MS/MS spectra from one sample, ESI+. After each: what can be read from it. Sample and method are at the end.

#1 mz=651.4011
71.0509	5	C4H7O+
85.0300	5	C4H5O2+
95.0835	4
107.0874	12	C8H11+
111.0498	9
129.0554	7	C6H9O3+
135.1187	31
153.0523	8
153.1280	100	C10H17O+
154.1321	18
171.0656	10	C8H11O4+
171.1386	100	C10H19O2+
172.1410	13
189.1510	11
239.0942	10
275.1095	6
293.1271	14
Result: The ion is C32H59O13+. Likely class: Fatty Acyls. Estimated probability 1.00. RT = 4.9 min

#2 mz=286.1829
130.0688	2
146.0608	11	C9H8NO+
147.0683	5
159.0767	3
161.0464	3
174.0522	3
175.0633	36
176.0780	2
183.0659	4
185.0635	2
186.0559	45	C11H8NO2+
187.0567	8
188.0708	25	C11H10NO2+ (C7H14 lost)
189.0751	7
200.0677	7
201.0809	3
202.0871	7	C12H12NO2+ (C6H12 lost)
205.0970	2
214.0892	4
215.1022	2
224.8389	2
286.1812	100	precursor
Result: Ion C18H24NO2+, likely [M+H]+ of C18H23NO2; structure open. Likely class: Quinolines and derivatives. Estimated probability 0.93. RT = 5.2 min.
Ranked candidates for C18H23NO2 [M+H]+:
  0.30 1-hydroxy-2-(non-1-en-1-yl)quinolin-4-one, CCCCCCCC=Cc1cc(=O)c2ccccc2n1O
  0.12 CCCCCCCC=Cc1[nH]c2ccccc2c(=O)c1O (in silico)
  0.58 other

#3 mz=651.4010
97.0661	5	C6H9O+
135.1174	26	C10H15+
153.0540	5	C8H9O3+
153.1283	100	C10H17O+
154.1323	8
171.0657	5	C8H11O4+
171.1391	93	C10H19O2+
172.1419	8
189.1486	9	C10H21O3+
239.0913	7	C12H15O5+
257.1058	5
275.1130	5	C12H19O7+
293.1229	5	C12H21O8+
Result: The ion is C32H59O13+. Likely class: Fatty Acyls. Estimated probability 1.00. RT = 4.9 min

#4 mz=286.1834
146.0597	17	C9H8NO+
147.0673	15
159.0694	3
161.0456	3
174.0551	10	C10H8NO2+
175.0628	37
176.0690	12
186.0560	68	C11H8NO2+
187.0602	15
188.0716	16	C11H10NO2+ (C7H14 lost)
189.0796	4
200.0676	7
201.0764	4
202.0869	9	C12H12NO2+ (C6H12 lost)
214.0899	3
286.1807	100	precursor
Result: Ion C18H24NO2+, likely [M+H]+ of C18H23NO2; structure open. Likely class: Quinolines and derivatives. Estimated probability 0.94. RT = 7.3 min.
Ranked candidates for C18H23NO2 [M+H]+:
  0.30 1-hydroxy-2-(non-1-en-1-yl)quinolin-4-one, CCCCCCCC=Cc1cc(=O)c2ccccc2n1O
  0.12 CCCCCCCC=Cc1[nH]c2ccccc2c(=O)c1O (in silico)
  0.58 other

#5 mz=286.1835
93.0556	5
134.0458	4
146.0603	9	C9H8NO+
147.0119	3
147.0765	6
148.0691	5
159.0748	5
161.0462	5
174.0577	14
175.0622	55
176.0708	12	C10H10NO2+
184.0761	6	C12H10NO+
186.0571	52	C11H8NO2+
187.0587	4
188.0730	7
189.0785	4
202.0851	9	C12H12NO2+ (C6H12 lost)
244.0217	5
284.1809	4
284.3242	3
286.1793	100	precursor
Result: Ion C18H24NO2+, likely [M+H]+ of C18H23NO2; structure open. Likely class: Quinolines and derivatives. Estimated probability 0.93. RT = 8.0 min.
Ranked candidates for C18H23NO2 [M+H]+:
  0.30 1-hydroxy-2-(non-1-en-1-yl)quinolin-4-one, CCCCCCCC=Cc1cc(=O)c2ccccc2n1O
  0.12 CCCCCCCC=Cc1[nH]c2ccccc2c(=O)c1O (in silico)
  0.58 other

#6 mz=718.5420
107.0871	10	C8H11+
151.1487	7	C11H19+
177.1464	8	C9H21O3+
239.2669	8
265.2518	17	C18H33O+
266.2630	5
282.2778	10	C18H36NO+
288.1958	5	C18H26NO2+
308.3047	12
374.8936	5
385.2447	5
428.3358	7	C24H46NO5+
476.2530	5
510.3094	8
575.4949	13
577.5180	100	C37H69O4+
578.5084	30
579.5078	10	C33H72O5P+
Result: Lipid PE 34:1 (C39H76NO8P, [M+H]+); chains and positions are not fixed. Estimated probability 0.96. RT = 6.2 min

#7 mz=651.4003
81.0702	6	C6H9+
83.0477	5	C5H7O+
109.1004	9	C8H13+
129.0555	16	C6H9O3+
135.1196	16
153.1273	100	C10H17O+
154.1286	22
171.1387	89	C10H19O2+
172.1453	11
174.1475	6
189.1464	16	C10H21O3+
201.0794	7
211.0916	6
217.1447	7	C11H21O4+
223.0263	7	C10H7O6+
231.0844	8	C10H15O6+
239.0867	25	C19H11+
275.1137	9	C12H19O7+
278.2840	5
295.1299	5	C19H19O3+
297.2801	5	C19H37O2+
341.2626	10
Result: Ion C32H59O13+, likely [M+H]+ of C32H58O13; structure open. Likely class: Fatty Acyls. Estimated probability 0.94. RT = 5.0 min.
Ranked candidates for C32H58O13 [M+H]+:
  0.49 Rha-Rha-C10-C10, CCCCCCCC(CC(=O)O)OC(=O)CC(CCCCCCC)OC1OC(C)C(O)C(O)C1OC1OC(C)C(O)C(O)C1O
  0.10 CCCCCCCC(CC(=O)O)OC(=O)CC(CCCCCCC)OC1OC(C)C(O)C(OC2OC(C)C(O)C(O)C2O)C1O
  0.41 other

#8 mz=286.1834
133.0515	3
146.0602	10	C9H8NO+
147.0719	4
159.0601	2
161.0462	3
174.0534	7	C10H8NO2+
175.0631	48
176.0710	6	C10H10NO2+
184.0732	2
186.0575	32
187.0587	9
188.0716	16	C11H10NO2+ (C7H14 lost)
189.0762	2
200.0734	3
201.0771	5
202.0904	2
213.0782	2
214.0842	2	C13H12NO2+ (C5H12 lost)
286.1803	100	precursor
Result: Ion C18H24NO2+, likely [M+H]+ of C18H23NO2; structure open. Likely class: Quinolines and derivatives. Estimated probability 0.95. RT = 7.2 min.
Ranked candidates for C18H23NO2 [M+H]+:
  0.25 1-hydroxy-2-(non-1-en-1-yl)quinolin-4-one, CCCCCCCC=Cc1cc(=O)c2ccccc2n1O
  0.09 CCCCCCCC=Cc1[nH]c2ccccc2c(=O)c1O (in silico)
  0.66 other

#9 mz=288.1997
146.0611	4	C9H8NO+
147.0683	4
174.0571	2
175.0646	39
176.0674	4
186.0558	10
188.0719	7	C11H10NO2+
189.0771	3
286.1831	10
288.1982	100	precursor
Result: The ion is C18H26NO2+. Likely class: Quinolines and derivatives. Estimated probability 1.00. RT = 4.8 min

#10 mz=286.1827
73.0688	4
130.0654	6	C9H8N+
132.0607	6
133.0588	4
146.0630	6
147.0713	18
161.0412	6
174.0550	5	C10H8NO2+
175.0623	53
176.0714	12	C10H10NO2+
184.0761	6	C12H10NO+
186.0552	100	C11H8NO2+
187.0577	14
188.0715	36	C11H10NO2+ (C7H14 lost)
189.0780	6
190.0652	5
192.0564	6
200.0911	7
201.0745	5
202.0973	4
216.1034	5	C13H14NO2+ (C5H10 lost)
225.8050	5
Result: Ion C18H24NO2+, likely [M+H]+ of C18H23NO2; structure open. Likely class: Quinolines and derivatives. Estimated probability 0.95. RT = 5.8 min.
Ranked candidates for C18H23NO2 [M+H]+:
  0.25 1-hydroxy-2-(non-1-en-1-yl)quinolin-4-one, CCCCCCCC=Cc1cc(=O)c2ccccc2n1O
  0.11 CCCCCCCC=Cc1[nH]c2ccccc2c(=O)c1O (in silico)
  0.64 other

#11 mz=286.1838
146.0620	9
147.0659	7
174.0582	7
175.0635	55
176.0699	4	C10H10NO2+
186.0553	83	C11H8NO2+
187.0555	8
188.0701	22	C11H10NO2+ (C7H14 lost)
189.0786	6
201.0826	4
202.0860	13	C12H12NO2+ (C6H12 lost)
286.1817	100	precursor
Result: Ion C18H24NO2+, likely [M+H]+ of C18H23NO2; structure open. Likely class: Quinolines and derivatives. Estimated probability 0.95. RT = 5.0 min.
Ranked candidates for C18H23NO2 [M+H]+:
  0.30 1-hydroxy-2-(non-1-en-1-yl)quinolin-4-one, CCCCCCCC=Cc1cc(=O)c2ccccc2n1O
  0.12 CCCCCCCC=Cc1[nH]c2ccccc2c(=O)c1O (in silico)
  0.58 other

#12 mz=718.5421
97.1015	10	C7H13+
221.2406	6
237.2392	6
260.1724	5
265.2479	13
281.2697	9
282.2821	6	C18H36NO+
308.2890	13
309.2908	6
313.2737	9	C19H37O3+
321.2647	5	C17H37O5+
322.2823	5
339.2952	7
347.1523	10
392.3337	7
401.2213	6
550.4815	5	C34H64NO4+
575.5048	12	C37H67O4+
577.5142	100
578.5253	38	C33H73NO4P+
578.9102	5
591.2599	7
Result: The ion is C39H77NO8P+. Likely class: Glycerophospholipids. Estimated probability 1.00. RT = 6.3 min

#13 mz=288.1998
146.0616	4	C9H8NO+
147.0674	3
159.0679	5
162.0538	3	C9H8NO2+
172.0748	2	C11H10NO+
174.0565	2	C10H8NO2+
175.0640	30
176.0682	4
186.0585	7
187.0598	1
188.0719	7	C11H10NO2+
189.0798	2
286.1846	9
288.1977	100	precursor
Result: The ion is C18H26NO2+. Likely class: Quinolines and derivatives. Estimated probability 1.00. RT = 4.7 min

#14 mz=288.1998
145.0536	2
158.0601	5	C10H8NO+
159.0695	36
160.0726	4
162.0567	11	C9H8NO2+
172.0769	11	C11H10NO+
173.0773	2
174.0560	2	C10H8NO2+
175.0635	6
176.0682	4
184.0773	6
186.0915	11	C12H12NO+
188.0741	3
198.0916	7
199.0956	3
200.1032	3
212.1022	2
240.1398	2	C16H18NO+ (C2H8O lost)
242.1513	2	C16H20NO+ (C2H6O lost)
270.1841	3	C18H24NO+ (H2O lost)
286.1815	10
288.1968	100	precursor
Result: The ion is C18H26NO2+. Likely class: Quinolines and derivatives. Estimated probability 1.00. RT = 4.4 min

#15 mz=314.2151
132.0480	3
146.0621	14
147.0656	6
158.0594	3	C10H8NO+
159.0693	29
160.0676	3
162.0562	4	C9H8NO2+
172.0782	13
174.0600	10
175.0645	41
176.0673	5
184.0739	2	C12H10NO+
186.0867	8
187.0546	3
188.0719	24	C11H10NO2+
189.0804	6
200.0793	3
202.0915	2
212.0988	3
216.0970	3
312.2253	8
314.2125	100	precursor
Result: Ion C20H28NO2+, likely [M+H]+ of C20H27NO2; structure open. Likely class: Quinolines and derivatives. Estimated probability 0.91. RT = 5.0 min.
Ranked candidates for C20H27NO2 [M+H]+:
  0.15 CCCCCCCCCC=Cc1cc(=O)c2ccccc2n1O (in silico)
  0.85 other

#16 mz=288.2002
158.0585	3	C10H8NO+
159.0694	45
160.0712	5
162.0561	8	C9H8NO2+
172.0774	12	C11H10NO+
175.0634	8
184.0764	3
186.0911	13	C12H12NO+
198.0906	2
286.1819	5
288.1981	100	precursor
Result: The ion is C18H26NO2+. Likely class: Quinolines and derivatives. Estimated probability 1.00. RT = 4.4 min

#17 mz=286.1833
93.0557	5
118.0668	3	C8H8N+
133.0442	4
146.0593	12	C9H8NO+
147.0670	6
162.0590	6
174.0551	12	C10H8NO2+
175.0632	50
176.0617	8
184.0811	4
186.0564	71	C11H8NO2+
187.0632	8
188.0722	12	C11H10NO2+ (C7H14 lost)
189.0704	4
200.0709	4	C12H10NO2+ (C6H14 lost)
202.0835	10
214.0844	6	C13H12NO2+ (C5H12 lost)
269.1835	4
272.2143	4
273.2038	3
284.2923	4
286.1826	100	precursor
Result: Ion C18H24NO2+, likely [M+H]+ of C18H23NO2; structure open. Likely class: Quinolines and derivatives. Estimated probability 0.96. RT = 6.5 min.
Ranked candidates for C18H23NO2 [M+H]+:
  0.31 1-hydroxy-2-(non-1-en-1-yl)quinolin-4-one, CCCCCCCC=Cc1cc(=O)c2ccccc2n1O
  0.09 CCCCCCCC=Cc1[nH]c2ccccc2c(=O)c1O (in silico)
  0.60 other

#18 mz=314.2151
98.9756	4
146.0600	15	C9H8NO+
147.0690	7
158.0591	6	C10H8NO+
159.0686	15
162.0539	6	C9H8NO2+
172.0753	14	C11H10NO+
174.0507	6
175.0629	45
176.0683	5
177.0784	2
188.0697	28	C11H10NO2+
189.0783	10
190.0827	4
200.0991	4
202.0859	3	C12H12NO2+
214.0926	3
221.1076	3
227.0928	5
245.1101	4
312.2047	9
314.2107	100
Result: Ion C20H28NO2+, likely [M+H]+ of C20H27NO2; structure open. Likely class: Quinolines and derivatives. Estimated probability 0.93. RT = 5.1 min.
Ranked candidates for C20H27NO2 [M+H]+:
  0.21 1-hydroxy-2-[(Z)-undec-4-enyl]quinolin-4-one, CCCCCCC=CCCCc1cc(=O)c2ccccc2n1O
  0.03 CCCCCCC=CCCCc1[nH]c2ccccc2c(=O)c1O (in silico)
  0.76 other

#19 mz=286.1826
118.0739	4
144.0714	4
146.0615	19	C9H8NO+
147.0668	4
158.0595	3	C10H8NO+
160.0773	3	C10H10NO+
162.0592	3
174.0572	16
175.0609	26
176.0658	4
186.0555	51	C11H8NO2+
187.0547	5
188.0710	13	C11H10NO2+ (C7H14 lost)
189.0750	4
200.0797	4
201.0405	3
202.0853	6	C12H12NO2+ (C6H12 lost)
210.0931	3
216.0993	3	C13H14NO2+ (C5H10 lost)
245.1487	3
284.3355	3
286.1797	100	precursor
Result: Ion C18H24NO2+, likely [M+H]+ of C18H23NO2; structure open. Likely class: Quinolines and derivatives. Estimated probability 0.94. RT = 6.3 min.
Ranked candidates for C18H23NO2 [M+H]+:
  0.30 1-hydroxy-2-(non-1-en-1-yl)quinolin-4-one, CCCCCCCC=Cc1cc(=O)c2ccccc2n1O
  0.12 CCCCCCCC=Cc1[nH]c2ccccc2c(=O)c1O (in silico)
  0.58 other

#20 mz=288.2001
158.0611	3	C10H8NO+
159.0693	38
160.0723	4
162.0555	7	C9H8NO2+
172.0772	11	C11H10NO+
173.0831	2
175.0630	6
176.0710	3	C10H10NO2+
184.0748	2
186.0910	11	C12H12NO+
188.0701	3	C11H10NO2+
198.0892	2
270.1855	2	C18H24NO+ (H2O lost)
286.1787	5
288.1976	100	precursor
Result: The ion is C18H26NO2+. Likely class: Quinolines and derivatives. Estimated probability 1.00. RT = 4.5 min

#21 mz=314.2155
146.0629	11
148.0706	3
159.0698	22
160.0791	3
162.0556	6	C9H8NO2+
172.0761	8	C11H10NO+
173.0829	5
174.0562	10	C10H8NO2+
175.0645	34
176.0684	7
184.0810	2
186.0655	10
187.0543	2
188.0728	24	C11H10NO2+
189.0769	6
198.0917	7	C13H12NO+
200.1093	5	C13H14NO+
245.1119	5
263.1146	4
296.1931	2
312.2087	3
314.2127	100
Result: Ion C20H28NO2+, likely [M+H]+ of C20H27NO2; structure open. Likely class: Quinolines and derivatives. Estimated probability 0.92. RT = 5.0 min.
Ranked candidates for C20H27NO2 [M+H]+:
  0.21 1-hydroxy-2-[(Z)-undec-4-enyl]quinolin-4-one, CCCCCCC=CCCCc1cc(=O)c2ccccc2n1O
  0.03 CCCCCCC=CCCCc1[nH]c2ccccc2c(=O)c1O (in silico)
  0.76 other

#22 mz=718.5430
81.0729	6
97.1029	8	C7H13+
123.1268	9
124.9440	7
143.1388	9
174.9470	9
177.1628	8	C13H21+
192.1972	9
227.8780	9
239.2325	13
242.2419	8
260.1589	10
265.2438	7
308.2773	9
339.2886	11	C21H39O3+
415.2181	7
575.5009	8
576.4996	9	C36H66NO4+
577.5155	100	C37H69O4+
578.5283	35	C33H73NO4P+
579.5320	8
585.6445	8
Result: The ion is C39H77NO8P+. Likely class: Glycerophospholipids. Estimated probability 0.96. RT = 8.5 min

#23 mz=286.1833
115.0459	4
119.0522	5
146.0598	18	C9H8NO+
147.0698	10
150.9607	5
159.0706	3
160.0448	5
174.0550	8	C10H8NO2+
175.0636	79
176.0641	14
184.0675	4
186.0560	59	C11H8NO2+
187.0610	17
188.0742	15
189.0720	8
190.0858	3	C11H12NO2+ (C7H12 lost)
200.0731	6
202.0806	6
215.0927	4
243.1464	3
286.1803	100	precursor
Result: Ion C18H24NO2+, likely [M+H]+ of C18H23NO2; structure open. Likely class: Quinolines and derivatives. Estimated probability 0.95. RT = 6.0 min.
Ranked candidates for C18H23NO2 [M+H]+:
  0.30 1-hydroxy-2-(non-1-en-1-yl)quinolin-4-one, CCCCCCCC=Cc1cc(=O)c2ccccc2n1O
  0.12 CCCCCCCC=Cc1[nH]c2ccccc2c(=O)c1O (in silico)
  0.58 other

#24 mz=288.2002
146.0605	3	C9H8NO+
147.0679	5
159.0691	11
160.0700	3
162.0568	3	C9H8NO2+
172.0749	4	C11H10NO+
174.0576	2
175.0634	33
176.0670	4
186.0586	10
188.0721	9	C11H10NO2+
189.0760	2
286.1824	15
288.1980	100	precursor
Result: The ion is C18H26NO2+. Likely class: Quinolines and derivatives. Estimated probability 0.96. RT = 4.6 min

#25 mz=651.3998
83.0509	6	C5H7O+
85.0383	4
107.0873	5	C8H11+
111.0442	5	C6H7O2+
115.0784	5
125.1299	4
135.1163	20	C10H15+
136.1203	7
153.1289	65	C10H17O+
154.1291	6
171.1399	100	C10H19O2+
172.1404	6
189.1501	13	C10H21O3+
239.0920	10	C12H15O5+
240.0981	5
275.1113	6	C12H19O7+
Result: The ion is C32H59O13+. Likely class: Fatty Acyls. Estimated probability 1.00. RT = 5.0 min

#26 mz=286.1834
104.0484	5	C7H6N+
120.0417	4
128.0627	4
146.0606	17	C9H8NO+
147.0737	3
159.0668	4
172.0592	3
174.0548	10	C10H8NO2+
175.0634	58
176.0685	4
186.0572	41
187.0567	7
188.0734	15
189.0792	4
192.0739	3
200.0684	12	C12H10NO2+ (C6H14 lost)
201.0754	5
202.0791	11
203.0841	3
254.1412	4
284.3455	3
286.1797	100	precursor
Result: Ion C18H24NO2+, likely [M+H]+ of C18H23NO2; structure open. Likely class: Quinolines and derivatives. Estimated probability 0.93. RT = 8.3 min.
Ranked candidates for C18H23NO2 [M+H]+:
  0.30 1-hydroxy-2-(non-1-en-1-yl)quinolin-4-one, CCCCCCCC=Cc1cc(=O)c2ccccc2n1O
  0.12 CCCCCCCC=Cc1[nH]c2ccccc2c(=O)c1O (in silico)
  0.58 other

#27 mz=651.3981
85.0317	7
95.0834	5
96.1054	6
97.0638	8	C6H9O+
129.0604	8
135.1198	14
136.1203	7
153.1288	100	C10H17O+
154.1317	16
161.0545	6
165.0671	5
171.1377	65	C10H19O2+
172.1464	16
212.0933	6
213.0971	6	C7H17O7+
240.0950	6
275.1142	8	C12H19O7+
293.1284	5
294.1239	8
294.9443	5
309.0443	6	C10H13O11+
440.1504	8
Result: Ion C32H59O13+, likely [M+H]+ of C32H58O13; structure open. Likely class: Fatty Acyls. Estimated probability 0.96. RT = 4.7 min.
Ranked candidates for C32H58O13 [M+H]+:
  0.50 Rha-Rha-C10-C10, CCCCCCCC(CC(=O)O)OC(=O)CC(CCCCCCC)OC1OC(C)C(O)C(O)C1OC1OC(C)C(O)C(O)C1O
  0.08 CCCCCCCC(CC(=O)O)OC(=O)CC(CCCCCCC)OC1OC(C)C(O)C(OC2OC(C)C(O)C(O)C2O)C1O
  0.42 other

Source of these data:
Sample origin: Pseudomonas aeruginosa
MS platform: microTOF LC
Preparation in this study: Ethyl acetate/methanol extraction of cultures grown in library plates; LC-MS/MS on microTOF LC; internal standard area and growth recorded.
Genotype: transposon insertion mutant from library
Extract: ethyl acetate/methanol
Strain: PA14
Project: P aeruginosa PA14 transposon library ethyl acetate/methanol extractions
